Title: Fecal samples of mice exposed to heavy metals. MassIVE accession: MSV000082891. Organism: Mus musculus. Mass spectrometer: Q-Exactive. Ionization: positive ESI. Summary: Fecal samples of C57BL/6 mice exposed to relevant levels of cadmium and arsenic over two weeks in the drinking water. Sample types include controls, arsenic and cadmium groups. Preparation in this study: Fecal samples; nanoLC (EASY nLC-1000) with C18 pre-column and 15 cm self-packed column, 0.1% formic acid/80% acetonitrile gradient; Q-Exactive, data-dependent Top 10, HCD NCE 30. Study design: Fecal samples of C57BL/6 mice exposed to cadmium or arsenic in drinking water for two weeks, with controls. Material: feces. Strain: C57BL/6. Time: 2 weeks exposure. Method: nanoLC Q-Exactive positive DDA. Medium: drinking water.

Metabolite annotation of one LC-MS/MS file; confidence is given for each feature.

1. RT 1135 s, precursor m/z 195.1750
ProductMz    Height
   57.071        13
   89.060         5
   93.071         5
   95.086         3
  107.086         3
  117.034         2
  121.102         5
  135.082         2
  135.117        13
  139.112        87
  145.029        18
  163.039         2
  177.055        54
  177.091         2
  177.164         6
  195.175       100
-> The ion is C13H23O+.
Peaks: m/z 195.175 C13H23O+ precursor; m/z 177.164 C13H21+; m/z 139.112 C9H15O+; m/z 135.117 C10H15+; m/z 121.102 C9H13+; m/z 93.071 C7H9+; m/z 57.071 C4H9+

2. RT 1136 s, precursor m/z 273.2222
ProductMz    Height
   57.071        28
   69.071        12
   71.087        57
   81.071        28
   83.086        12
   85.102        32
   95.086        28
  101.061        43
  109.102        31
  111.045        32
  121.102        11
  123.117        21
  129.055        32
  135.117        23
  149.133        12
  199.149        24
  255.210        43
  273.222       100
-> The ion is C19H29O+.
Peaks: m/z 273.222 C19H29O+ precursor; m/z 199.149 C15H19+; m/z 149.133 C11H17+; m/z 135.117 C10H15+; m/z 123.117 C9H15+; m/z 121.102 C9H13+; m/z 109.102 C8H13+; m/z 95.086 C7H11+; m/z 85.102 C6H13+; m/z 83.086 C6H11+; m/z 81.071 C6H9+; m/z 71.087 C5H11+; m/z 69.071 C5H9+; m/z 57.071 C4H9+

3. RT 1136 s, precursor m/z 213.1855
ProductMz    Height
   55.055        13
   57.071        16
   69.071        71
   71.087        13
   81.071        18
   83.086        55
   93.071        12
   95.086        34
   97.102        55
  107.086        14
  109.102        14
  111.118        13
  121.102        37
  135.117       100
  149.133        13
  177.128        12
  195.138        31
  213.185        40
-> Ion C13H25O2+, likely [M+H]+ of C13H24O2; structure open.
Peaks: m/z 213.185 C13H25O2+ precursor; m/z 149.133 C11H17+; m/z 135.117 C10H15+; m/z 111.118 C8H15+; m/z 109.102 C8H13+; m/z 107.086 C8H11+; m/z 97.102 C7H13+; m/z 95.086 C7H11+; m/z 93.071 C7H9+; m/z 83.086 C6H11+; m/z 81.071 C6H9+; m/z 71.087 C5H11+; m/z 69.071 C5H9+; m/z 57.071 C4H9+; m/z 55.055 C4H7+

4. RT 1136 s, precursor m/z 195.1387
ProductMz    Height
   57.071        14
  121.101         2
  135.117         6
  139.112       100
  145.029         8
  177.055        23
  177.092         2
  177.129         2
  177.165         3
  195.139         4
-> Ion C12H19O2+, likely [M+H]+ of C12H18O2; structure open.
Peaks: m/z 195.139 C12H19O2+ precursor; m/z 139.112 C9H15O+; m/z 135.117 C10H15+; m/z 57.071 C4H9+
Chance of each structure for C12H18O2 [M+H]+: C=C(C)C1CC=C(C)C(OC(C)=O)C1: 0.19; other: 0.81

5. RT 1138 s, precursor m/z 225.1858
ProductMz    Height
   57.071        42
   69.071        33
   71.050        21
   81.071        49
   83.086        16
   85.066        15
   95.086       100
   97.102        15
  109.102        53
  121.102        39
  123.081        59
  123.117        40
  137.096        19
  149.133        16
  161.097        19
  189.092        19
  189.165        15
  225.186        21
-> The ion is C14H25O2+.
Peaks: m/z 225.186 C14H25O2+ precursor; m/z 189.165 C14H21+; m/z 149.133 C11H17+; m/z 137.096 C9H13O+; m/z 123.117 C9H15+; m/z 123.081 C8H11O+; m/z 121.102 C9H13+; m/z 109.102 C8H13+; m/z 97.102 C7H13+; m/z 95.086 C7H11+; m/z 85.066 C5H9O+; m/z 83.086 C6H11+; m/z 81.071 C6H9+; m/z 71.050 C4H7O+; m/z 69.071 C5H9+; m/z 57.071 C4H9+
